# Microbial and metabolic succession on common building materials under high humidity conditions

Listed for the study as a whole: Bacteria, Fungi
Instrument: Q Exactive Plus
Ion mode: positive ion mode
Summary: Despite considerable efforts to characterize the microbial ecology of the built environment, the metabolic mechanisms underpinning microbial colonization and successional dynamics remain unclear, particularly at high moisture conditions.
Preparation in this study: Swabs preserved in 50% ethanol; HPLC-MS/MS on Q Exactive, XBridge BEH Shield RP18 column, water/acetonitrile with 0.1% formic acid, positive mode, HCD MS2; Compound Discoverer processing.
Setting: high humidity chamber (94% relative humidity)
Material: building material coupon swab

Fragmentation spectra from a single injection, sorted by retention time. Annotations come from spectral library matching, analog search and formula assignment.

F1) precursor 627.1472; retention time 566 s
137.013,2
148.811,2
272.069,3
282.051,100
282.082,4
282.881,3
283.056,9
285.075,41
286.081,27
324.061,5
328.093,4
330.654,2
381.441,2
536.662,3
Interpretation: Unassigned.

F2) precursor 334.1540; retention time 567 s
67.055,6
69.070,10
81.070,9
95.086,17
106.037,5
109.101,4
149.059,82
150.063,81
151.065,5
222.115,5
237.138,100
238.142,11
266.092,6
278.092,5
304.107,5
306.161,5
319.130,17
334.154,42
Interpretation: The ion is C20H20N3O2+. May be an in-source fragment. Estimated probability 0.96.
Peak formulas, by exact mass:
334.154: C20H20N3O2+ precursor
319.130: C19H17N3O2+•
306.161: C19H20N3O+ (CO lost)
304.107: C18H14N3O2+ (C2H6 lost)
278.092: C16H12N3O2+ (C4H8 lost)
266.092: C15H12N3O2+ (C5H8 lost)
237.138: C16H17N2+ (C4H3NO2 lost)
149.059: C9H9O2+
109.101: C8H13+
95.086: C7H11+
81.070: C6H9+
69.070: C5H9+
67.055: C5H7+

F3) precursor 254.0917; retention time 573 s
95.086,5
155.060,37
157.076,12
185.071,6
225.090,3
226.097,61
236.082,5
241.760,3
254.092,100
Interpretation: The ion is C14H12N3O2+. Estimated probability 1.00.
Peak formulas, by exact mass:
254.092: C14H12N3O2+ precursor
236.082: C14H10N3O+ (H2O lost)
226.097: C13H12N3O+ (CO lost)
185.071: C11H9N2O+ (C3H3NO lost)
157.076: C10H9N2+ (C4H3NO2 lost)
155.060: C10H7N2+ (C4H5NO2 lost)

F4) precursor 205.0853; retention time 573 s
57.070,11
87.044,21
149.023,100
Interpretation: The ion is C12H13O3+. Estimated probability 1.00.
Peak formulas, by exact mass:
149.023: C8H5O3+ (C4H8 lost)
87.044: C4H7O2+
57.070: C4H9+

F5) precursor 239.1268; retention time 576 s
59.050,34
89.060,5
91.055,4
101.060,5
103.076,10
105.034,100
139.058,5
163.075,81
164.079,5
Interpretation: C13H19O4+; most likely C13H18O4 as [M+H]+. No structure assigned. Estimated probability 0.99.
Peak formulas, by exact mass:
163.075: C10H11O2+ (C3H8O2 lost)
105.034: C7H5O+
103.076: C5H11O2+
101.060: C5H9O2+
91.055: C7H7+
89.060: C4H9O2+
59.050: C3H7O+
Chance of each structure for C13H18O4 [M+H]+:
2-[2-(2-methoxyethoxy)ethoxy]-1-phenylethanone, COCCOCCOCC(=O)c1ccccc1 0.14
1-(2-hydroxypropoxy)propan-2-yl benzoate, CC(O)COCC(C)OC(=O)c1ccccc1 0.09
not listed 0.77

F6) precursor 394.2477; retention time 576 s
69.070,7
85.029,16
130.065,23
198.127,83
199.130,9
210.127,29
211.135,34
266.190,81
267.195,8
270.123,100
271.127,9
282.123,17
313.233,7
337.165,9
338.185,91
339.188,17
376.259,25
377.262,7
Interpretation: C24H32N3O2+; most likely C24H31N3O2 as [M+H]+. No structure assigned. Likely class: Carboxylic acids and derivatives. Estimated probability 0.99.
Peak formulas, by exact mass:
338.185: C20H24N3O2+ (C4H8 lost)
282.123: C16H16N3O2+
270.123: C15H16N3O2+
266.190: C19H24N+
211.135: C15H17N+•
210.127: C15H16N+
198.127: C14H16N+
130.065: C9H8N+
85.029: C4H5O2+
69.070: C5H9+
Chance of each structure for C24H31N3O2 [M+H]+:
tardioxopiperazine A, C=CC(C)(C)c1[nH]c2ccc(CC=C(C)C)cc2c1CC1N=C(O)C(C)N=C1O 0.24
C=CC(C)(C)c1[nH]c2c(CC=C(C)C)cccc2c1CC1NC(=O)C(C)NC1=O 0.20
CC(C)=CCC12CC3C(=O)NC(C)C(=O)N3C1(CC=C(C)C)Nc1ccccc12 0.05
CC(C)=CCN1c2ccccc2C2(CC=C(C)C)CC3C(=O)NC(C)C(=O)N3C12 0.04
not listed 0.47

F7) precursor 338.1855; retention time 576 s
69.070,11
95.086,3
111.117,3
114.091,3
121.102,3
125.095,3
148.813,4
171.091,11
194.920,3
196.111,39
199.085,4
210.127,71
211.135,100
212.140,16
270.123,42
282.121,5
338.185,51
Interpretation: Best ion formula, uncertain: C20H24N3O2+. Estimated probability 0.82.
Peak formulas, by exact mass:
338.185: C20H24N3O2+ precursor
270.123: C15H16N3O2+ (C5H8 lost)
211.135: C15H17N+•
210.127: C15H16N+
196.111: C14H14N+
171.091: C11H11N2+
69.070: C5H9+

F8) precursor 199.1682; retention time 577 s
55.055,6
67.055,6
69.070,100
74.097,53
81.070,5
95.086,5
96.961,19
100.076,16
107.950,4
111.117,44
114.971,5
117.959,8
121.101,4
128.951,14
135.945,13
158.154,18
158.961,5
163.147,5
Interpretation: C12H23O2+; most likely C12H22O2 as [M+H]+. No structure assigned. Estimated probability 0.93.
Peak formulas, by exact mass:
163.147: C12H19+ (2 H2O lost)
121.101: C9H13+ (C3H10O2 lost)
111.117: C8H15+ (C4H8O2 lost)
95.086: C7H11+
81.070: C6H9+
69.070: C5H9+
67.055: C5H7+
55.055: C4H7+

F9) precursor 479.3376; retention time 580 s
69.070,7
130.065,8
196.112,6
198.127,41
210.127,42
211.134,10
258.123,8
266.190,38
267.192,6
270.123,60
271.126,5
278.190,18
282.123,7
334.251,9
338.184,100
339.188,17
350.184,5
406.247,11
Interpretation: C29H43N4O2+; most likely C29H39N3O2 as [M+NH4]+. No structure assigned. Estimated probability 0.93.
Peak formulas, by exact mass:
406.247: C25H32N3O2+ (C4H11N lost)
350.184: C21H24N3O2+
338.184: C20H24N3O2+
334.251: C24H32N+
282.123: C16H16N3O2+
278.190: C20H24N+
270.123: C15H16N3O2+
266.190: C19H24N+
258.123: C14H16N3O2+
210.127: C15H16N+
198.127: C14H16N+
196.112: C14H14N+
130.065: C9H8N+
69.070: C5H9+
Chance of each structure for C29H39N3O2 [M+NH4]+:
echinulin, C=CC(C)(C)c1[nH]c2c(CC=C(C)C)cc(CC=C(C)C)cc2c1CC1N=C(O)C(C)N=C1O 0.16
not listed 0.84

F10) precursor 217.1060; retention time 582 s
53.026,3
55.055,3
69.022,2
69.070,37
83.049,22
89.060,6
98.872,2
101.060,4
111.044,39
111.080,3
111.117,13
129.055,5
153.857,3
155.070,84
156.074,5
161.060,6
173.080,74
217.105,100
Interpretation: No confident match or formula.

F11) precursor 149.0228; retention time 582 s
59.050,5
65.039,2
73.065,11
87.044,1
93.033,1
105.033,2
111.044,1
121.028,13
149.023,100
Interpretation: The ion is C8H5O3+. May be an in-source fragment. Estimated probability 1.00.
Peak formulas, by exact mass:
149.023: C8H5O3+ precursor
121.028: C7H5O2+ (CO lost)
105.033: C7H5O+ (CO2 lost)
93.033: C6H5O+ (C2O2 lost)
65.039: C5H5+ (C3O3 lost)

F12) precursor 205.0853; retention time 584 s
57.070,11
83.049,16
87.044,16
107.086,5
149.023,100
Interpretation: The ion is C12H13O3+. Estimated probability 1.00.
Peak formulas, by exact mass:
149.023: C8H5O3+ (C4H8 lost)
107.086: C8H11+ (C4H2O3 lost)
87.044: C4H7O2+
83.049: C5H7O+
57.070: C4H9+

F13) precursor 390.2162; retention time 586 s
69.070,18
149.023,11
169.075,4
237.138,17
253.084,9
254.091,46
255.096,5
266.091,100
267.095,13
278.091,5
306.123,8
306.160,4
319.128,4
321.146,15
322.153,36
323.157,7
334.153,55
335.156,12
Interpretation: C24H28N3O2+; most likely C24H27N3O2 as [M+H]+. No structure assigned. Likely class: Indoles and derivatives. Estimated probability 1.00.
Peak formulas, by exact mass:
334.153: C20H20N3O2+ (C4H8 lost)
321.146: C19H19N3O2+•
306.160: C19H20N3O+ (C5H8O lost)
306.123: C18H16N3O2+ (C6H12 lost)
278.091: C16H12N3O2+
266.091: C15H12N3O2+
254.091: C14H12N3O2+
237.138: C16H17N2+
169.075: C11H9N2+
69.070: C5H9+
Chance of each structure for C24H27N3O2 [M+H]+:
C=CC(C)(C)c1[nH]c2c(CC=C(C)C)cccc2c1C=c1nc(O)c(=C)[nH]c1=O 0.12
C=CC(C)(C)c1[nH]c2cc(CC=C(C)C)ccc2c1C=c1nc(O)c(=C)nc1O 0.10
C=CC(C)(C)c1[nH]c2ccc(CC=C(C)C)cc2c1C=c1nc(O)c(=C)[nH]c1=O 0.07
not listed 0.71

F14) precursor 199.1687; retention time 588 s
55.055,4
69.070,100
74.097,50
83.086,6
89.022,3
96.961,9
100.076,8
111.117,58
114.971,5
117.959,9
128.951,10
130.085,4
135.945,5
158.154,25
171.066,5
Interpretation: C12H23O2+; most likely C12H22O2 as [M+H]+. No structure assigned. Estimated probability 0.96.
Peak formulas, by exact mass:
111.117: C8H15+ (C4H8O2 lost)
83.086: C6H11+
69.070: C5H9+
55.055: C4H7+

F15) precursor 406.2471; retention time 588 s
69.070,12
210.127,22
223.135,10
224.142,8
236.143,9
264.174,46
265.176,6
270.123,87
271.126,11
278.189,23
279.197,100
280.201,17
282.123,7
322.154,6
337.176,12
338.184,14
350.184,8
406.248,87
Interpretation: C25H32N3O2+; most likely C25H31N3O2 as [M+H]+. No structure assigned. Likely class: Carboxylic acids and derivatives. Estimated probability 0.99.
Peak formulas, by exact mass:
406.248: C25H32N3O2+ precursor
350.184: C21H24N3O2+ (C4H8 lost)
322.154: C19H20N3O2+ (C6H12 lost)
282.123: C16H16N3O2+
279.197: C20H25N+•
278.189: C20H24N+
270.123: C15H16N3O2+
264.174: C19H22N+
236.143: C17H18N+
224.142: C16H18N+
210.127: C15H16N+
69.070: C5H9+

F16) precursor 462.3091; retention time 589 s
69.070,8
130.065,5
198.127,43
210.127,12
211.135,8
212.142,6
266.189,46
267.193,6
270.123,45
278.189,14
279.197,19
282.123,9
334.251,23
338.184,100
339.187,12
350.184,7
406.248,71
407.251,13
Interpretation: [M+H]+, C29H39N3O2, C=CC(C)(C)c1[nH]c2c(CC=C(C)C)cc(CC=C(C)C)cc2c1CC1NC(=O)C(C)NC1=O, echinulin [level 2] Stereochemistry is not determined. Compound class: Organic acids and derivatives > Carboxylic acids and derivatives.
Peak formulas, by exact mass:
406.248: C25H32N3O2+ (C4H8 lost)
338.184: C20H24N3O2+
334.251: C24H32N+
282.123: C16H16N3O2+
279.197: C20H25N+•
278.189: C20H24N+
270.123: C15H16N3O2+
266.189: C19H24N+
212.142: C15H18N+
210.127: C15H16N+
198.127: C14H16N+
130.065: C9H8N+ indolylmethyl (quinolinium)

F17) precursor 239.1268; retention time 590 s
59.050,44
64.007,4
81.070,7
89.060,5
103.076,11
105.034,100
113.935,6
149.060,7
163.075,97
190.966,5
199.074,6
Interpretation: C13H19O4+; most likely C13H18O4 as [M+H]+. No structure assigned. Estimated probability 0.98.
Peak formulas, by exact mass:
163.075: C10H11O2+ (C3H8O2 lost)
149.060: C9H9O2+ (C4H10O2 lost)
105.034: C7H5O+
103.076: C5H11O2+
89.060: C4H9O2+
81.070: C6H9+
59.050: C3H7O+
Chance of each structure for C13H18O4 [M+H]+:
2-[2-(2-methoxyethoxy)ethoxy]-1-phenylethanone, COCCOCCOCC(=O)c1ccccc1 0.14
1-(2-hydroxypropoxy)propan-2-yl benzoate, CC(O)COCC(C)OC(=O)c1ccccc1 0.09
not listed 0.77

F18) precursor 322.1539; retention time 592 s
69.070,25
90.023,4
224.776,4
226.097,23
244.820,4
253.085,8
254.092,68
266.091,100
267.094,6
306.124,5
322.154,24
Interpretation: The ion is C19H20N3O2+. Likely class: Indoles and derivatives. Estimated probability 1.00.
Peak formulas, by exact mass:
322.154: C19H20N3O2+ precursor
306.124: C18H16N3O2+ (CH4 lost)
266.091: C15H12N3O2+ (C4H8 lost)
254.092: C14H12N3O2+ (C5H8 lost)
226.097: C13H12N3O+ (C6H8O lost)
69.070: C5H9+

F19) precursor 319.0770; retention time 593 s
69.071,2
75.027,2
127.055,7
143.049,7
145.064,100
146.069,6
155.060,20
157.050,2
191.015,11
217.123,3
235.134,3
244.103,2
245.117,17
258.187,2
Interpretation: C20H15O2S+; most likely C20H14O2S as [M+H]+. No structure assigned. Estimated probability 0.92.
Peak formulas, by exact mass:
191.015: C10H7O2S+
145.064: C10H9O+
143.049: C10H7O+
127.055: C10H7+
Chance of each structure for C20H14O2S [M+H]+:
2-naphthalen-2-ylsulfonylnaphthalene, O=S(=O)(c1ccc2ccccc2c1)c1ccc2ccccc2c1 0.18
1-naphthalen-1-ylsulfonylnaphthalene, O=S(=O)(c1cccc2ccccc12)c1cccc2ccccc12 0.15
2-naphthalen-1-ylsulfonylnaphthalene, O=S(=O)(c1ccc2ccccc2c1)c1cccc2ccccc12 0.10
not listed 0.57

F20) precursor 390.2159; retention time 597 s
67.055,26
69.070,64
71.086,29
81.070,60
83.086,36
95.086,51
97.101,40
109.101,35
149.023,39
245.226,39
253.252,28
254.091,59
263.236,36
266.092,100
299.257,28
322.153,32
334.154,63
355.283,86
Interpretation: C24H28N3O2+; most likely C24H27N3O2 as [M+H]+. No structure assigned. Estimated probability 0.97.
Peak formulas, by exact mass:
334.154: C20H20N3O2+ (C4H8 lost)
322.153: C19H20N3O2+ (C5H8 lost)
266.092: C15H12N3O2+
254.091: C14H12N3O2+
109.101: C8H13+
97.101: C7H13+
95.086: C7H11+
83.086: C6H11+
81.070: C6H9+
71.086: C5H11+
69.070: C5H9+
67.055: C5H7+

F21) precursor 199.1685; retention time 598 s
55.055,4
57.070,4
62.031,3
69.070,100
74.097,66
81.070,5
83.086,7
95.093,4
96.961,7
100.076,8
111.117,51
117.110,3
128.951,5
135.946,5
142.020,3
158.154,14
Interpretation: C12H23O2+; most likely C12H22O2 as [M+H]+. No structure assigned. Estimated probability 0.96.
Peak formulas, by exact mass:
111.117: C8H15+ (C4H8O2 lost)
83.086: C6H11+
81.070: C6H9+
69.070: C5H9+
57.070: C4H9+

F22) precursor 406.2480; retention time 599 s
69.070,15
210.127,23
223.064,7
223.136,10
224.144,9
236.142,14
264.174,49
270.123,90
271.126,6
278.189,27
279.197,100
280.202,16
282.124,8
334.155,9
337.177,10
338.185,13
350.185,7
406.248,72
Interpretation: C25H32N3O2+; most likely C25H31N3O2 as [M+H]+. No structure assigned. Likely class: Carboxylic acids and derivatives. Estimated probability 0.99.
Peak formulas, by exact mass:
406.248: C25H32N3O2+ precursor
350.185: C21H24N3O2+ (C4H8 lost)
338.185: C20H24N3O2+ (C5H8 lost)
337.177: C20H23N3O2+•
334.155: C20H20N3O2+ (C5H12 lost)
282.124: C16H16N3O2+
279.197: C20H25N+•
278.189: C20H24N+
270.123: C15H16N3O2+
264.174: C19H22N+
236.142: C17H18N+
224.144: C16H18N+
210.127: C15H16N+
69.070: C5H9+

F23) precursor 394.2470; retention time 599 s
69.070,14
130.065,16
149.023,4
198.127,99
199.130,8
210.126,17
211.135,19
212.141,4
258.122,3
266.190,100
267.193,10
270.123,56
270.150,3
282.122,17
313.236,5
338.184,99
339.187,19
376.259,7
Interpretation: C24H32N3O2+; most likely C24H31N3O2 as [M+H]+. No structure assigned. Likely class: Carboxylic acids and derivatives. Estimated probability 1.00.
Peak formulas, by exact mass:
338.184: C20H24N3O2+ (C4H8 lost)
282.122: C16H16N3O2+
270.123: C15H16N3O2+
266.190: C19H24N+
211.135: C15H17N+•
210.126: C15H16N+
198.127: C14H16N+
130.065: C9H8N+
69.070: C5H9+
Chance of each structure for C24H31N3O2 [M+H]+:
tardioxopiperazine A, C=CC(C)(C)c1[nH]c2ccc(CC=C(C)C)cc2c1CC1N=C(O)C(C)N=C1O 0.24
C=CC(C)(C)c1[nH]c2c(CC=C(C)C)cccc2c1CC1NC(=O)C(C)NC1=O 0.20
CC(C)=CCC12CC3C(=O)NC(C)C(=O)N3C1(CC=C(C)C)Nc1ccccc12 0.05
CC(C)=CCN1c2ccccc2C2(CC=C(C)C)CC3C(=O)NC(C)C(=O)N3C12 0.04
not listed 0.47

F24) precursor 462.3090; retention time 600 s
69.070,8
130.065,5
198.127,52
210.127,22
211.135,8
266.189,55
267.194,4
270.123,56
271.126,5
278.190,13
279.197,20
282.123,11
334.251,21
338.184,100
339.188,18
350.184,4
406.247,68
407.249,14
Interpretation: [M+H]+ of C29H39N3O2. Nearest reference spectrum echinulin, C(C)(C)=CCc1cc(CC=C(C)C)c2[nH]c(C(C)(C)C=C)c(CC3NC(=O)C(C)NC3=O)c2c1; the fit is partial, so an isomer is as likely.
Peak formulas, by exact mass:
406.247: C25H32N3O2+ (C4H8 lost)
338.184: C20H24N3O2+
334.251: C24H32N+
282.123: C16H16N3O2+
279.197: C20H25N+•
278.190: C20H24N+
270.123: C15H16N3O2+
266.189: C19H24N+
210.127: C15H16N+
198.127: C14H16N+
130.065: C9H8N+

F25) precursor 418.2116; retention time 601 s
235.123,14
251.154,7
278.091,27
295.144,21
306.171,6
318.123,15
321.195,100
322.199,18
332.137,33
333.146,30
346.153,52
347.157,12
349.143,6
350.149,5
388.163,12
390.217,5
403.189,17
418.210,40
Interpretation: Unknown.

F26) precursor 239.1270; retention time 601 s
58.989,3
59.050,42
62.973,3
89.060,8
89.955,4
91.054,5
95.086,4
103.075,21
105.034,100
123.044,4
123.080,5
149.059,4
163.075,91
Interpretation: C13H19O4+; most likely C13H18O4 as [M+H]+. No structure assigned. Estimated probability 0.98.
Peak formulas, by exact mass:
163.075: C10H11O2+ (C3H8O2 lost)
149.059: C9H9O2+ (C4H10O2 lost)
123.080: C8H11O+
123.044: C7H7O2+
105.034: C7H5O+
103.075: C5H11O2+
95.086: C7H11+
91.054: C7H7+
89.060: C4H9O2+
59.050: C3H7O+
Chance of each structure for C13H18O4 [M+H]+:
2-[2-(2-methoxyethoxy)ethoxy]-1-phenylethanone, COCCOCCOCC(=O)c1ccccc1 0.14
1-(2-hydroxypropoxy)propan-2-yl benzoate, CC(O)COCC(C)OC(=O)c1ccccc1 0.09
not listed 0.77

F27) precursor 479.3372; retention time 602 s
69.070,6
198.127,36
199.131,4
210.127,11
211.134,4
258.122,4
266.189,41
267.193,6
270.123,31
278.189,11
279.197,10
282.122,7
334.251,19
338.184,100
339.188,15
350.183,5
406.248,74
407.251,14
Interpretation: C29H43N4O2+; most likely C29H39N3O2 as [M+NH4]+. No structure assigned. Estimated probability 0.94.
Peak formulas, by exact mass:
406.248: C25H32N3O2+ (C4H11N lost)
338.184: C20H24N3O2+
334.251: C24H32N+
282.122: C16H16N3O2+
278.189: C20H24N+
270.123: C15H16N3O2+
266.189: C19H24N+
210.127: C15H16N+
198.127: C14H16N+
69.070: C5H9+
Chance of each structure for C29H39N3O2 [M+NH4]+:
echinulin, C=CC(C)(C)c1[nH]c2c(CC=C(C)C)cc(CC=C(C)C)cc2c1CC1N=C(O)C(C)N=C1O 0.16
not listed 0.84

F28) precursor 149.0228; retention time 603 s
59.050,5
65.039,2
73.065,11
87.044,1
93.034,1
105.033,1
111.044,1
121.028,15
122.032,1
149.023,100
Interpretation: The ion is C8H5O3+. Estimated probability 1.00.
Peak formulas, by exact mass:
149.023: C8H5O3+ precursor
121.028: C7H5O2+ (CO lost)
93.034: C6H5O+ (C2O2 lost)
65.039: C5H5+ (C3O3 lost)

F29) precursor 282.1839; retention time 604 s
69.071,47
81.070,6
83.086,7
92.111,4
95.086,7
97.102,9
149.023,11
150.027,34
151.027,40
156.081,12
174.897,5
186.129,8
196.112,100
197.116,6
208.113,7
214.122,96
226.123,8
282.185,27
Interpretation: C19H24NO+; most likely C19H23NO as [M+H]+. No structure assigned. Estimated probability 0.94.
Peak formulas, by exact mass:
282.185: C19H24NO+ precursor
226.123: C15H16NO+ (C4H8 lost)
214.122: C14H16NO+ (C5H8 lost)
208.113: C15H14N+ (C4H10O lost)
196.112: C14H14N+ (C5H10O lost)
156.081: C11H10N+
97.102: C7H13+
95.086: C7H11+
83.086: C6H11+
81.070: C6H9+
69.071: C5H9+
Chance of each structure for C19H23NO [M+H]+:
C=CC(C)(C)c1[nH]c2cc(CC=C(C)C)ccc2c1C=O 0.24
C=CC(C)(C)c1[nH]c2ccc(CC=C(C)C)cc2c1C=O 0.22
CC(C)=CCC(C)(C=C(C)C=O)c1ccc(C)c(C#N)c1 0.04
not listed 0.50
